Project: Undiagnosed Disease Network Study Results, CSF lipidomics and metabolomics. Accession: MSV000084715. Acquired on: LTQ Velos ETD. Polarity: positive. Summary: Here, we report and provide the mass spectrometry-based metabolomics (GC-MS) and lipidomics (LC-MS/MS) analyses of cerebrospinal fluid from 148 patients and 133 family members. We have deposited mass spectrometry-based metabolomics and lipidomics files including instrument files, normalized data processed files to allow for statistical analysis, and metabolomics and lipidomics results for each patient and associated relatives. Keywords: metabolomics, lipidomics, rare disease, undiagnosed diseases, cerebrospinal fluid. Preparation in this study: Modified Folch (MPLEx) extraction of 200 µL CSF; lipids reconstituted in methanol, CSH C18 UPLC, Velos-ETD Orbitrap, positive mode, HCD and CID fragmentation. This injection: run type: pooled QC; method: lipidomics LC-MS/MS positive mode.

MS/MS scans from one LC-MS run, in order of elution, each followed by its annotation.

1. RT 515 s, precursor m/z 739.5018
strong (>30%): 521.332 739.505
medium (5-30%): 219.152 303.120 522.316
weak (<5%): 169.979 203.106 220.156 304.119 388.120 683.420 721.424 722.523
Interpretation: Unknown.

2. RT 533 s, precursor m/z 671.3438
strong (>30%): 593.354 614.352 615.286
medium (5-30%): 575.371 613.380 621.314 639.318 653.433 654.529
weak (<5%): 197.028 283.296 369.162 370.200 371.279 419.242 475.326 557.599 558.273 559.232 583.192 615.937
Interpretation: Unknown.

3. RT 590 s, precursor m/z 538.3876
strong (>30%): 104.107 [C5H14NO+] 184.074 [C5H15NO4P+]
medium (5-30%): 520.377 [C27H55NO6P+ (loss of H2O)] 538.388 [C27H57NO7P+ (precursor)]
weak (<5%): 125.000 258.111 355.322 461.304
Interpretation: Fragments are those of a lysophosphatidylcholine. Mass fits LPC 19:0, C27H56NO7P, as [M+H]+.

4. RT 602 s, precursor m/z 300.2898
strong (>30%): 255.232 [C16H31O2+ (loss of C2H7N)] 300.290 [C18H38NO2+ (precursor)]
weak (<5%): 90.091 [C4H12NO+]
Interpretation: Composition C18H38NO2+; not identified further. Class: Fatty Acyls. (p = 1.00)

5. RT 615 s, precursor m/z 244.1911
strong (>30%): 163.148 [C12H19+ (loss of CH7NO3)] 181.159 [C12H21O+ (loss of CH5NO2)] 227.165 [C13H23O3+ (loss of NH3)]
medium (5-30%): 95.085 [C7H11+] 97.101 [C7H13+] 107.086 [C8H11+] 111.081 [C7H11O+] 111.117 [C8H15+] 121.101 [C9H13+] 125.096 [C8H13O+] 198.186 [C12H24NO+ (loss of CH2O2)] 244.191 [C13H26NO3+ (precursor)]
weak (<5%): 93.070 97.065 99.081 109.101 [C8H13+] 114.092 123.117 135.117 139.112 199.170 209.154
Interpretation: Composition C13H26NO3+; not identified further. (p = 1.00)

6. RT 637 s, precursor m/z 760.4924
strong (>30%): 120.967 184.074 [C5H15NO4P+] 219.174 [C15H23O+] 343.132 [C16H24O6P+] 374.208 375.210 386.279 407.259 [C27H35O3+] 408.261 505.235 [C27H38O7P+] 506.235 507.236 699.924 700.927
medium (5-30%): 220.182 [C15H24O+•] 447.328 [C31H43O2+] 541.304 570.227 582.575 701.944
Interpretation: Precursor ion composition C43H71NO8P+; no structure assigned.

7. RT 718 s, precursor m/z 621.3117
strong (>30%): 271.207 [C19H27O+] 433.156 [C19H31O7P2+] 509.187 [C25H35O7P2+] 621.313 [C33H51O7P2+ (precursor)]
medium (5-30%): 147.118 [C11H15+] 159.081 [C11H11O+] 213.165 [C16H21+] 215.144 [C15H19O+] 223.053 [C11H12O3P+] 243.175 [C17H23O+] 272.210 279.116 [C15H20O3P+] 335.179 [C19H28O3P+] 377.093 [C15H23O7P2+] 434.159 453.124 [C21H27O7P2+] 454.128 510.191
weak (<5%): 193.042 244.998 [C5H11O7P2+] 280.119 397.062 [C17H19O7P2+]
Interpretation: Ion C33H51O7P2+, likely [M+H]+ of C33H50O7P2; structure open. Class: Benzene and substituted derivatives. (p = 0.95).
Structure candidates for C33H50O7P2 [M+H]+, most likely first: CC(C)(C)c1ccc(OP2OCC3(CO2)COP(=O)(Oc2ccc(C(C)(C)C)cc2C(C)(C)C)OC3)c(C(C)(C)C)c1: 30%; CC(C)(C)c1ccc(OP2(=O)OCC3(CO2)COP(=O)(c2ccc(C(C)(C)C)cc2C(C)(C)C)OC3)c(C(C)(C)C)c1 (in silico): 4%; other: 66%

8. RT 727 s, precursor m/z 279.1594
strong (>30%): 149.024 [C8H5O3+] 223.052
medium (5-30%): 159.081 [C11H11O+] 205.042 215.143 [C15H19O+ (loss of CH2O2 + H2O)] 279.161 [C16H23O4+ (precursor)]
weak (<5%): 117.889 117.931 137.095 143.087 197.132 225.064 227.082
Interpretation: Ion C16H23O4+, likely [M+H]+ of C16H22O4; structure open. Class: Benzene and substituted derivatives. (p = 0.99).
Structure candidates for C16H22O4 [M+H]+, most likely first: Dibutyl phthalate, CCCCOC(=O)c1ccccc1C(=O)OCCCC: 30%; Diisobutyl phthalate, CC(C)COC(=O)c1ccccc1C(=O)OCC(C)C: 9%; Octyl hydrogen phthalate, CCCCCCCCOC(=O)c1ccccc1C(=O)O: 4%; other: 57%

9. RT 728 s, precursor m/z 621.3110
strong (>30%): 271.207 [C19H27O+] 279.115 [C15H20O3P+] 509.186 [C25H35O7P2+] 621.312 [C33H51O7P2+ (precursor)]
medium (5-30%): 159.081 [C11H11O+] 193.042 213.164 [C16H21+] 215.144 [C15H19O+] 223.053 [C11H12O3P+] 243.175 [C17H23O+] 335.178 [C19H28O3P+] 433.155 [C19H31O7P2+] 453.124 [C21H27O7P2+] 565.249 [C29H43O7P2+ (loss of C4H8)]
weak (<5%): 147.117 [C11H15+] 197.133 241.063 [C11H14O4P+] 241.196 [C18H25+] 244.998 297.126 [C15H22O4P+] 377.093 [C15H23O7P2+] 397.060 [C17H19O7P2+]
Interpretation: Ion C33H51O7P2+, likely [M+H]+ of C33H50O7P2; structure open. (p = 0.96).
Structure candidates for C33H50O7P2 [M+H]+, most likely first: CC(C)(C)c1ccc(OP2OCC3(CO2)COP(=O)(Oc2ccc(C(C)(C)C)cc2C(C)(C)C)OC3)c(C(C)(C)C)c1: 30%; CC(C)(C)c1ccc(OP2(=O)OCC3(CO2)COP(=O)(c2ccc(C(C)(C)C)cc2C(C)(C)C)OC3)c(C(C)(C)C)c1 (in silico): 4%; other: 66%

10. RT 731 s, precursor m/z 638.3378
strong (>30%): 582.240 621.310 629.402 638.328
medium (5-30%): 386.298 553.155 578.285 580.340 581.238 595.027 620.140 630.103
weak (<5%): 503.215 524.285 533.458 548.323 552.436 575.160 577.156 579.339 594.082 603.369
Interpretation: No annotation.

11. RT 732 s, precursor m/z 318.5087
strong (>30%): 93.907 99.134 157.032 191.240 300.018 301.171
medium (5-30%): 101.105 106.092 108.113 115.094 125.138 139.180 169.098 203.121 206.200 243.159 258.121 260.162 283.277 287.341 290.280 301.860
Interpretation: No confident match or formula.

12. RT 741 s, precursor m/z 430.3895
strong (>30%): 174.149 [C9H20NO2+] 297.279 [C19H37O2+] 430.390 [C25H52NO4+ (precursor)]
medium (5-30%): 156.139 [C9H18NO+] 412.380 [C25H50NO3+ (loss of H2O)]
weak (<5%): 95.086 98.096 104.053 116.107 164.074 192.160 311.295
Interpretation: Ion C25H52NO4+, likely [M+H]+ of C25H51NO4; structure open. (p = 0.98).
Structure candidates for C25H51NO4 [M+H]+, most likely first: CCCCCCCCCCCCCCCC(=O)OC(C)CN(CC(C)O)CC(C)O (in silico): 17%; other: 83%

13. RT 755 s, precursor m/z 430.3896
strong (>30%): 174.149 [C9H20NO2+] 297.279 [C19H37O2+] 430.390 [C25H52NO4+ (precursor)]
medium (5-30%): 156.139 [C9H18NO+] 412.380 [C25H50NO3+ (loss of H2O)]
weak (<5%): 98.096 116.107 192.160 311.295
Interpretation: Ion C25H52NO4+, likely [M+H]+ of C25H51NO4; structure open. Class: Fatty Acyls. (p = 0.98).
Structure candidates for C25H51NO4 [M+H]+, most likely first: CCCCCCCCCCCCCCCC(=O)OC(C)CN(CC(C)O)CC(C)O (in silico): 17%; other: 83%

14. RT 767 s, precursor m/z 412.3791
strong (>30%): 312.291 [C19H38NO2+] 412.379 [C25H50NO3+ (precursor)]
medium (5-30%): 255.233 [C16H31O2+] 272.259 [C16H34NO2+]
weak (<5%): 123.117 184.170 338.307 356.317 [C21H42NO3+ (loss of C4H8)]
Interpretation: Ion C25H50NO3+, likely [M+H]+ of C25H49NO3; structure open. Class: Fatty Acyls. (p = 0.88).
Structure candidates for C25H49NO3 [M+H]+, most likely first: CCCCCCCCCCCCCC(=O)OCCN1C(C)(C)CC(O)CC1(C)C (in silico): 18%; other: 82%

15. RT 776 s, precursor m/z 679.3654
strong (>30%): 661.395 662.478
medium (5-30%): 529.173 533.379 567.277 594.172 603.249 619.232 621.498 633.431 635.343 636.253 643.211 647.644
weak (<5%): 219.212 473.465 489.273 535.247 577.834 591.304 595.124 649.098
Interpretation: Not annotated.

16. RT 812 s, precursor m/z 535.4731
strong (>30%): 95.086 [C7H11+] 109.101 [C8H13+] 535.474 [C34H63O4+ (precursor)]
medium (5-30%): 93.070 [C7H9+] 97.101 [C7H13+] 107.086 [C8H11+] 111.117 [C8H15+] 121.101 [C9H13+] 123.117 [C9H15+] 135.117 [C10H15+] 149.133 [C11H17+] 191.180 [C14H23+] 209.191 [C14H25O+] 253.253 [C17H33O+]
weak (<5%): 99.080 111.081 [C7H11O+] 125.132 137.133 [C10H17+] 139.112 [C9H15O+] 151.148 [C11H19+] 153.128 [C10H17O+] 235.243 [C17H31+]
Interpretation: Composition C34H63O4+; not identified further. (p = 0.95)

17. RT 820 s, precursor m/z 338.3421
strong (>30%): 303.306 [C22H39+ (loss of H2O + NH3)] 321.316 [C22H41O+ (loss of NH3)] 338.343 [C22H44NO+ (precursor)]
medium (5-30%): 95.086 97.101 [C7H13+] 100.076 109.101 [C8H13+] 111.081 111.117 [C8H15+] 114.092 [C6H12NO+] 121.102 [C9H13+] 123.117 [C9H15+] 125.096 128.107 [C7H14NO+] 135.117 [C10H15+] 139.112 [C9H15O+] 142.123 [C8H16NO+] 149.133 [C11H17+] 156.139 [C9H18NO+] 163.149 [C12H19+] 177.164 [C13H21+] 184.170 [C11H22NO+]
Interpretation: [M+H]+ of FA 22:1 amide, C22H43NO; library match, given at the level the spectrum supports. Double-bond position and branching are not determined. Belongs to fatty acid amide.

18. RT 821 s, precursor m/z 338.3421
strong (>30%): 303.292 321.316 [C22H41O+ (loss of NH3)]
medium (5-30%): 254.256
weak (<5%): 95.127 97.114 111.118 123.135 125.140 128.146 135.116 142.143 156.142 163.180 170.191 177.162 184.196 198.197 212.213 226.215 240.250 268.280 282.282
Interpretation: Composition C22H44NO+; not identified further. (p = 0.98)

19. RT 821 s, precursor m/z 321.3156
strong (>30%): 321.316 [C22H41O+ (precursor)]
medium (5-30%): 95.086 [C7H11+] 97.101 [C7H13+] 109.101 [C8H13+] 111.117 [C8H15+] 123.117 [C9H15+] 135.117 [C10H15+] 303.306 [C22H39+ (loss of H2O)]
weak (<5%): 97.065 [C6H9O+] 107.086 [C8H11+] 111.081 [C7H11O+] 121.102 [C9H13+] 125.133 [C9H17+] 137.133 [C10H17+] 139.112 [C9H15O+] 149.133 [C11H17+] 151.149 [C11H19+] 163.149 [C12H19+] 177.164 [C13H21+] 205.196 [C15H25+] 219.212 [C16H27+] 233.227 [C17H29+ (loss of C5H12O)]
Interpretation: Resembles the [M+H-H2O]+ spectrum of Lactobacillic acid (CCCCCCC1CC1CCCCCCCCCC(=O)O, m/z 279.2682); the precursor differs by +C3H6. That gives C22H41O+. Co-elutes with 17, which gives this ion as a fragment: possibly formed in the source.

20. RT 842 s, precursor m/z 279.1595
strong (>30%): 149.024 [C8H5O3+]
medium (5-30%): 279.157 [C16H23O4+ (precursor)]
weak (<5%): 97.862 142.024 158.882 184.957 261.149 261.219
Interpretation: Ion C16H23O4+, likely [M+H]+ of C16H22O4; structure open. Class: Benzene and substituted derivatives. (p = 1.00).
Structure candidates for C16H22O4 [M+H]+, most likely first: Dibutyl phthalate, CCCCOC(=O)c1ccccc1C(=O)OCCCC: 30%; MEHP, CCCCC(CC)COC(=O)c1ccccc1C(=O)O: 12%; Octyl hydrogen phthalate, CCCCCCCCOC(=O)c1ccccc1C(=O)O: 7%; Diisobutyl phthalate, CC(C)COC(=O)c1ccccc1C(=O)OCC(C)C: 7%; other: 44%

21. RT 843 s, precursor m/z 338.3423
strong (>30%): 303.305 [C22H39+ (loss of H2O + NH3)] 321.316 [C22H41O+ (loss of NH3)] 338.342 [C22H44NO+ (precursor)]
medium (5-30%): 95.085 97.101 [C7H13+] 100.076 109.101 [C8H13+] 111.081 111.117 [C8H15+] 114.092 [C6H12NO+] 121.101 [C9H13+] 123.117 [C9H15+] 125.096 128.107 [C7H14NO+] 135.117 [C10H15+] 142.123 [C8H16NO+] 149.133 [C11H17+] 156.139 [C9H18NO+] 163.148 [C12H19+] 170.154 [C10H20NO+] 184.170 [C11H22NO+]
weak (<5%): 139.112 [C9H15O+]
Interpretation: C22H43NO, seen as [M+H]+: FA 22:1 amide. The chain is known only by its carbons and double bonds. Compound class: fatty acid amide.

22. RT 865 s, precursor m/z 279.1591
strong (>30%): 149.024 [C8H5O3+]
medium (5-30%): 279.158 [C16H23O4+ (precursor)]
weak (<5%): 181.858 217.880 228.066 243.956 248.283
Interpretation: Ion C16H23O4+, likely [M+H]+ of C16H22O4; structure open. Class: Benzene and substituted derivatives. (p = 0.93).
Structure candidates for C16H22O4 [M+H]+, most likely first: Dibutyl phthalate, CCCCOC(=O)c1ccccc1C(=O)OCCCC: 35%; Octyl hydrogen phthalate, CCCCCCCCOC(=O)c1ccccc1C(=O)O: 6%; Diisobutyl phthalate, CC(C)COC(=O)c1ccccc1C(=O)OCC(C)C: 5%; other: 54%

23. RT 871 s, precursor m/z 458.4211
strong (>30%): 174.149 [C9H20NO2+] 325.311 [C21H41O2+] 458.422 [C27H56NO4+ (precursor)]
medium (5-30%): 156.139 [C9H18NO+] 440.411 [C27H54NO3+ (loss of H2O)]
weak (<5%): 98.096 116.107 192.160
Interpretation: Ion C27H56NO4+, likely [M+H]+ of C27H55NO4; structure open. Class: Fatty Acyls. (p = 0.94).
Structure candidates for C27H55NO4 [M+H]+, most likely first: CCCCCCCCCCCCCCCCCC(=O)OC(C)CN(CC(C)O)CC(C)O (in silico): 10%; other: 90%

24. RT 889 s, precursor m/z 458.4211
strong (>30%): 174.149 [C9H20NO2+] 325.311 [C21H41O2+] 458.422 [C27H56NO4+ (precursor)]
medium (5-30%): 156.139 [C9H18NO+] 440.411 [C27H54NO3+ (loss of H2O)]
weak (<5%): 98.096 116.107 192.160
Interpretation: Ion C27H56NO4+, likely [M+H]+ of C27H55NO4; structure open. Class: Fatty Acyls. (p = 0.94).
Structure candidates for C27H55NO4 [M+H]+, most likely first: CCCCCCCCCCCCCCCCCC(=O)OC(C)CN(CC(C)O)CC(C)O (in silico): 10%; other: 90%

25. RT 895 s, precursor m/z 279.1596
strong (>30%): 149.024 [C8H5O3+]
medium (5-30%): 279.158 [C16H23O4+ (precursor)]
weak (<5%): 120.993 121.099 133.101 173.191 220.035 241.149 241.790 263.247
Interpretation: Ion C16H23O4+, likely [M+H]+ of C16H22O4; structure open. (p = 0.96).
Structure candidates for C16H22O4 [M+H]+, most likely first: Dibutyl phthalate, CCCCOC(=O)c1ccccc1C(=O)OCCCC: 38%; Diisobutyl phthalate, CC(C)COC(=O)c1ccccc1C(=O)OCC(C)C: 6%; Octyl hydrogen phthalate, CCCCCCCCOC(=O)c1ccccc1C(=O)O: 5%; other: 51%
